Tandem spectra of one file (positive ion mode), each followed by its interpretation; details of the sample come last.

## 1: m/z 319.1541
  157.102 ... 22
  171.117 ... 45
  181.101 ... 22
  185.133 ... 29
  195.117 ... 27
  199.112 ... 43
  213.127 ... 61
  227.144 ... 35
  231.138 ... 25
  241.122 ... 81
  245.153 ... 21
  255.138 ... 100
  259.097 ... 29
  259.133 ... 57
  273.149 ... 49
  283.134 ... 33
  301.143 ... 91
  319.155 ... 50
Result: Ion formula C18H23O5+; adduct and structure open. (p = 1.00). It comes off at 6.3 min.
Fragment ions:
  157.102 = C12H13+
  171.117 = C13H15+
  185.133 = C14H17+
  195.117 = C15H15+
  199.112 = C14H15O+
  213.127 = C15H17O+
  227.144 = C16H19O+ loss of C2H4O4
  231.138 = C15H19O2+ loss of C3H4O3
  241.122 = C16H17O2+ loss of C2H6O3
  245.153 = C16H21O2+ loss of C2H2O3
  255.138 = C17H19O2+ loss of CH2O2 + H2O
  259.097 = C15H15O4+ loss of C3H8O
  259.133 = C16H19O3+ loss of C2H4O2
  273.149 = C17H21O3+ loss of CH2O2
  283.134 = C18H19O3+ loss of 2 H2O
  301.143 = C18H21O4+ loss of H2O
  319.155 = C18H23O5+ precursor

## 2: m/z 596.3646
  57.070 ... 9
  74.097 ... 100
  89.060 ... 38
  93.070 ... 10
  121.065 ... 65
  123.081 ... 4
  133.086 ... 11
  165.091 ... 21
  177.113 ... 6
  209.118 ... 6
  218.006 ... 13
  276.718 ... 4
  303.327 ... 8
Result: Ion formula C28H54NO12+; adduct and structure open. (p = 0.95). It comes off at 6.5 min.
Fragment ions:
  57.070 = C4H9+
  89.060 = C4H9O2+
  93.070 = C7H9+
  121.065 = C8H9O+
  133.086 = C6H13O3+
  165.091 = C10H13O2+
  177.113 = C8H17O4+
  209.118 = C12H17O3+
  218.006 = C7H6O8+•

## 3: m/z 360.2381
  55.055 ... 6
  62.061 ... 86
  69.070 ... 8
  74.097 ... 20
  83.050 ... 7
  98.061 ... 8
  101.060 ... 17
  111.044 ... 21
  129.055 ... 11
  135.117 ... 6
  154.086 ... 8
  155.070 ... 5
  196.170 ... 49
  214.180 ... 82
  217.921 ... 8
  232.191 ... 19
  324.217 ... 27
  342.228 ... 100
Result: Likely formula C18H33NO6 ([M+H]+, ion C18H34NO6+). (p = 0.99). It comes off at 6.5 min.
Fragment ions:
  55.055 = C4H7+
  62.061 = C2H8NO+
  69.070 = C5H9+
  74.097 = C4H12N+
  83.050 = C5H7O+
  98.061 = C5H8NO+
  101.060 = C5H9O2+
  111.044 = C6H7O2+
  129.055 = C6H9O3+
  135.117 = C10H15+
  154.086 = C8H12NO2+
  155.070 = C8H11O3+
  196.170 = C12H22NO+
  214.180 = C12H24NO2+
  232.191 = C12H26NO3+
  324.217 = C18H30NO4+ loss of 2 H2O
  342.228 = C18H32NO5+ loss of H2O

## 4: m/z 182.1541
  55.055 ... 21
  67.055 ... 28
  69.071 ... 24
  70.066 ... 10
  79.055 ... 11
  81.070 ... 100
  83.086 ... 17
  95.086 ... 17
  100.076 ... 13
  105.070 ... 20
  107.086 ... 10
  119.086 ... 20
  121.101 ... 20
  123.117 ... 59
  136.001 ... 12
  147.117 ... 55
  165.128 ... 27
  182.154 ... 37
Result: Ion formula C11H20NO+; adduct and structure open. (p = 0.97). It comes off at 6.7 min.
Fragment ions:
  55.055 = C4H7+
  67.055 = C5H7+
  69.071 = C5H9+
  70.066 = C4H8N+
  79.055 = C6H7+
  81.070 = C6H9+
  83.086 = C6H11+ loss of C5H9NO
  95.086 = C7H11+ loss of C4H9NO
  100.076 = C5H10NO+ loss of C6H10
  105.070 = C8H9+ loss of C3H11NO
  107.086 = C8H11+ loss of C3H9NO
  119.086 = C9H11+ loss of C2H9NO
  121.101 = C9H13+ loss of C2H7NO
  123.117 = C9H15+ loss of C2H5NO
  147.117 = C11H15+ loss of H2O + NH3
  165.128 = C11H17O+ loss of NH3
  182.154 = C11H20NO+ precursor

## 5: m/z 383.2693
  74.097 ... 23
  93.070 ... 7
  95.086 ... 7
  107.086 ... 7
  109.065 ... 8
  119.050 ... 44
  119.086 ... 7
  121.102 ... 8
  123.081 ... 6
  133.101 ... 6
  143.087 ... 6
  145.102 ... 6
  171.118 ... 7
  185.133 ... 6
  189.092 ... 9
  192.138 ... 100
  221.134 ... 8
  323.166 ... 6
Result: Ion formula C24H35N2O2+; adduct and structure open. Likely class: Benzene and substituted derivatives. (p = 0.99). It comes off at 7.0 min.
Fragment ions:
  74.097 = C4H12N+
  93.070 = C7H9+
  95.086 = C7H11+
  107.086 = C8H11+
  109.065 = C7H9O+
  119.050 = C8H7O+
  119.086 = C9H11+
  121.102 = C9H13+
  123.081 = C8H11O+
  133.101 = C10H13+
  143.087 = C11H11+
  145.102 = C11H13+
  171.118 = C13H15+
  185.133 = C14H17+
  189.092 = C12H13O2+
  192.138 = C12H18NO+
  221.134 = C17H17+

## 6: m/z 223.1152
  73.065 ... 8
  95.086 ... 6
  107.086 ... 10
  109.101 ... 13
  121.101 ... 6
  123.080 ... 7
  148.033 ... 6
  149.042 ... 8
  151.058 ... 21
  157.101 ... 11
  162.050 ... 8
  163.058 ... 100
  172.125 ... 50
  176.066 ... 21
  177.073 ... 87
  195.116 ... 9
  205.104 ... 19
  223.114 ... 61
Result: Ion formula C13H19OS+; adduct and structure open. Likely class: Thiophenols. (p = 1.00). It comes off at 7.1 min.
Fragment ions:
  73.065 = C4H9O+
  95.086 = C7H11+
  107.086 = C8H11+
  109.101 = C8H13+
  121.101 = C9H13+
  123.080 = C8H11O+
  149.042 = C9H9S+ loss of C4H10O
  151.058 = C9H11S+ loss of C4H8O
  157.101 = C12H13+ loss of CH6OS
  163.058 = C10H11S+ loss of C3H8O
  172.125 = C13H16+•
  176.066 = C11H12S+•
  177.073 = C11H13S+ loss of C2H6O
  205.104 = C13H17S+ loss of H2O
  223.114 = C13H19OS+ precursor

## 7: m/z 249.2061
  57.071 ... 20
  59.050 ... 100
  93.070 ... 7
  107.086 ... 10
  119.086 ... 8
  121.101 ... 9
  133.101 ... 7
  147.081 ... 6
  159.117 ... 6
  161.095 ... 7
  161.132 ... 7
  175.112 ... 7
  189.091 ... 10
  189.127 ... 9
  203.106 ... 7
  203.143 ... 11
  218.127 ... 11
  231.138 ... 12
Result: Likely formula C13H28O4 ([M+H]+, ion C13H29O4+). (p = 0.94). It comes off at 7.2 min.
Fragment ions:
  57.071 = C4H9+
  59.050 = C3H7O+
  93.070 = C7H9+
  107.086 = C8H11+
  119.086 = C9H11+
  121.101 = C9H13+
  133.101 = C10H13+
  161.132 = C12H17+ loss of CH12O4

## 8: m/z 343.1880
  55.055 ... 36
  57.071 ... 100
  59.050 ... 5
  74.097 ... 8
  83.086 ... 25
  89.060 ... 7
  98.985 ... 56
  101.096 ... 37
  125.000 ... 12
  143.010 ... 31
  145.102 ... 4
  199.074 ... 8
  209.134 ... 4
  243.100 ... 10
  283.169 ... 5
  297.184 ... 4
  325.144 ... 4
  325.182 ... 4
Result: Likely formula C14H31O7P ([M+H]+, ion C14H32O7P+). (p = 0.98). It comes off at 7.4 min.
Fragment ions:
  55.055 = C4H7+
  57.071 = C4H9+
  59.050 = C3H7O+
  83.086 = C6H11+
  89.060 = C4H9O2+
  98.985 = H4O4P+
  101.096 = C6H13O+
  125.000 = C2H6O4P+
  143.010 = C2H8O5P+
  145.102 = C11H13+
  199.074 = C6H16O5P+
  243.100 = C8H20O6P+
  283.169 = C12H28O5P+ loss of C2H4O2
Structure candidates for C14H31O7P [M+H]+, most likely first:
  bis(2-butoxyethyl) 2-hydroxyethyl phosphate, CCCCOCCOP(=O)(OCCO)OCCOCCCC 0.24
  CCCCOCCOCCOP(=O)(O)OCCOCCCC (in silico) 0.05
  other 0.71

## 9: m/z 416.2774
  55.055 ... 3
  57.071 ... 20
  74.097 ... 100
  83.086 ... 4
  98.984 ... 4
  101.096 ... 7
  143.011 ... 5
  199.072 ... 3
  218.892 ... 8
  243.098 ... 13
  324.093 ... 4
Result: Ion formula C18H43NO7P+; adduct and structure open. (p = 0.99). It comes off at 7.4 min.
Fragment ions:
  57.071 = C4H9+
  83.086 = C6H11+
  101.096 = C6H13O+
  143.011 = C2H8O5P+

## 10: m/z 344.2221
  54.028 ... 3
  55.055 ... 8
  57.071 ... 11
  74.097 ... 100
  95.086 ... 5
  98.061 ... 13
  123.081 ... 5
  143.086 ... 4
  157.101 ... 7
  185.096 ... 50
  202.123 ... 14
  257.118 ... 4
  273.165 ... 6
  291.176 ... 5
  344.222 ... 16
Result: Ion formula probably C21H30NO3+. (p = 0.85). It comes off at 7.5 min.
Fragment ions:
  55.055 = C4H7+
  57.071 = C4H9+
  74.097 = C4H12N+
  95.086 = C7H11+
  98.061 = C5H8NO+
  123.081 = C8H11O+
  143.086 = C11H11+
  157.101 = C12H13+
  185.096 = C13H13O+
  202.123 = C13H16NO+
  273.165 = C21H21+ loss of H9NO3
  291.176 = C21H23O+ loss of 2 H2O + NH3
  344.222 = C21H30NO3+ precursor

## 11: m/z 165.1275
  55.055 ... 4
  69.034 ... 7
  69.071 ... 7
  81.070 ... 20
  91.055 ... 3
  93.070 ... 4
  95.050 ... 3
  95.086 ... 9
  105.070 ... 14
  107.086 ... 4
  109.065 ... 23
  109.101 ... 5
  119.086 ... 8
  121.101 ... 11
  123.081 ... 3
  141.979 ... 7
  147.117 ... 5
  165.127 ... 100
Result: Ion formula C11H17O+; adduct and structure open. (p = 1.00). It comes off at 8.0 min.
Fragment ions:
  55.055 = C4H7+
  69.034 = C4H5O+ loss of C7H12
  69.071 = C5H9+ loss of C6H8O
  81.070 = C6H9+ loss of C5H8O
  91.055 = C7H7+ loss of C4H10O
  93.070 = C7H9+ loss of C4H8O
  95.050 = C6H7O+ loss of C5H10
  95.086 = C7H11+ loss of C4H6O
  105.070 = C8H9+ loss of C3H8O
  107.086 = C8H11+ loss of C3H6O
  109.065 = C7H9O+ loss of C4H8
  109.101 = C8H13+ loss of C3H4O
  119.086 = C9H11+ loss of C2H6O
  121.101 = C9H13+ loss of C2H4O
  123.081 = C8H11O+ loss of C3H6
  147.117 = C11H15+ loss of H2O
  165.127 = C11H17O+ precursor

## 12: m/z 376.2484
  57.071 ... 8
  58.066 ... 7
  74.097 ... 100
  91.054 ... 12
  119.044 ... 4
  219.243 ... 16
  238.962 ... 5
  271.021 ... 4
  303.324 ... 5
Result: Ion formula C22H34NO4+; adduct and structure open. (p = 1.00). It comes off at 8.2 min.
Fragment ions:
  57.071 = C4H9+
  58.066 = C3H8N+
  74.097 = C4H12N+
  91.054 = C7H7+

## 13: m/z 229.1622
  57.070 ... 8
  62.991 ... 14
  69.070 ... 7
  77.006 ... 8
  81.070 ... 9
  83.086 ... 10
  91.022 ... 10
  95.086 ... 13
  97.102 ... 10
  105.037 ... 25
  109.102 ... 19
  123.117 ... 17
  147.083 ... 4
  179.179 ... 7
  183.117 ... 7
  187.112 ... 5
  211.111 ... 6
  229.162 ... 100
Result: Ion formula probably C13H25OS+. (p = 0.56). It comes off at 8.2 min.
Fragment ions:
  57.070 = C4H9+
  62.991 = CH3OS+
  69.070 = C5H9+
  77.006 = C2H5OS+
  81.070 = C6H9+
  83.086 = C6H11+
  91.022 = C3H7OS+
  95.086 = C7H11+
  97.102 = C7H13+
  105.037 = C4H9OS+
  109.102 = C8H13+
  123.117 = C9H15+
  179.179 = C13H23+ loss of H2OS
  229.162 = C13H25OS+ precursor

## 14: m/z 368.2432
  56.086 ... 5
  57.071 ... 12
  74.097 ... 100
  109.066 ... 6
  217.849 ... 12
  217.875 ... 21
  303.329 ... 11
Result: Ion formula C20H34NO5+; adduct and structure open. (p = 0.90). It comes off at 8.6 min.
Fragment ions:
  57.071 = C4H9+
  109.066 = C7H9O+

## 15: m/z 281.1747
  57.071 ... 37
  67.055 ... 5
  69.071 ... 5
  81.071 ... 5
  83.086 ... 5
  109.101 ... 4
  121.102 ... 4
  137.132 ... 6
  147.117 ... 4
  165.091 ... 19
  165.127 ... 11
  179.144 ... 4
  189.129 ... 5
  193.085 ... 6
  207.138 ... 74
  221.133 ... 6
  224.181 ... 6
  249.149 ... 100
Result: Ion formula C16H25O4+; adduct and structure open. (p = 1.00). It comes off at 9.0 min.
Fragment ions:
  57.071 = C4H9+
  67.055 = C5H7+
  69.071 = C5H9+
  81.071 = C6H9+
  83.086 = C6H11+
  109.101 = C8H13+
  121.102 = C9H13+
  137.132 = C10H17+
  147.117 = C11H15+
  165.091 = C10H13O2+
  165.127 = C11H17O+
  179.144 = C12H19O+
  207.138 = C13H19O2+ loss of C3H6O2
  249.149 = C15H21O3+ loss of CH4O

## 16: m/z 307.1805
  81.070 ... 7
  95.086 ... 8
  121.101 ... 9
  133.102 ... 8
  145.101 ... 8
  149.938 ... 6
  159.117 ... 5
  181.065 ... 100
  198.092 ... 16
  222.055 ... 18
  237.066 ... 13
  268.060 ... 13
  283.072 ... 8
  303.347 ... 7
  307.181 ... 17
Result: Ion formula C20H23N2O+; adduct and structure open. (p = 0.98). It comes off at 9.2 min.
Fragment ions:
  81.070 = C6H9+
  95.086 = C7H11+
  121.101 = C9H13+
  133.102 = C10H13+
  145.101 = C11H13+
  159.117 = C12H15+
  181.065 = C13H9O+
  198.092 = C13H12NO+
  307.181 = C20H23N2O+ precursor

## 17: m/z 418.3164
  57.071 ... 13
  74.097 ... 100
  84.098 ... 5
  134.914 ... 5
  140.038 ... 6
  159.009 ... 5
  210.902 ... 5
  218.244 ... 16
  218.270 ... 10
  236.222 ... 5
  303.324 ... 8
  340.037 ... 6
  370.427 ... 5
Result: Ion formula C22H44NO6+; adduct and structure open. This ion alone may not settle the call. (p = 0.95). It comes off at 9.2 min.
Fragment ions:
  57.071 = C4H9+
  74.097 = C4H12N+

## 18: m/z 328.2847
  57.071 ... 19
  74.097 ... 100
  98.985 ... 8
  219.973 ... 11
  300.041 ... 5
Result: Ion formula C19H38NO3+; adduct and structure open. (p = 0.99). It comes off at 9.3 min.
Fragment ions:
  57.071 = C4H9+
  74.097 = C4H12N+

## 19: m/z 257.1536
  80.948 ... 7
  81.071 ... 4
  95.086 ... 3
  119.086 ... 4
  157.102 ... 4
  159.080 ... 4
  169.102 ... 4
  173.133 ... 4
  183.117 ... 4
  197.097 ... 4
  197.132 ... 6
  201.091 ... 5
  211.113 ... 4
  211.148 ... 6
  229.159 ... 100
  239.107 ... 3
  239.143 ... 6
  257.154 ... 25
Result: Ion formula C17H21O2+; adduct and structure open. (p = 0.99). It comes off at 9.4 min.
Fragment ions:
  159.080 = C11H11O+ loss of C6H10O
  169.102 = C13H13+ loss of C4H8O2
  197.097 = C14H13O+ loss of C3H8O
  197.132 = C15H17+ loss of C2H4O2
  201.091 = C13H13O2+ loss of C4H8
  211.113 = C15H15O+ loss of C2H6O
  211.148 = C16H19+ loss of CH2O2
  229.159 = C16H21O+ loss of CO
  239.143 = C17H19O+ loss of H2O
  257.154 = C17H21O2+ precursor

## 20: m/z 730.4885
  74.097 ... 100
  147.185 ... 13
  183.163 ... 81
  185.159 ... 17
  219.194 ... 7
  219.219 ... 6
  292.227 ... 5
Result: No confident match or formula. It comes off at 9.5 min.

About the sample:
Source given for the study: environmental samples
MS platform: Q Exactive HF
Preparation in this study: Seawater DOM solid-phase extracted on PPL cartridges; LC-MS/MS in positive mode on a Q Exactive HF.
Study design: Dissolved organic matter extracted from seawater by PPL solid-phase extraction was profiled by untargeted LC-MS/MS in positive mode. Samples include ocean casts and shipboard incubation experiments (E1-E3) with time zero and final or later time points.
Setting: incubation experiment E1
Extract: PPL solid-phase extraction
Material: seawater dissolved organic matter
Method: LC-MS/MS positive mode, Q Exactive HF
Title: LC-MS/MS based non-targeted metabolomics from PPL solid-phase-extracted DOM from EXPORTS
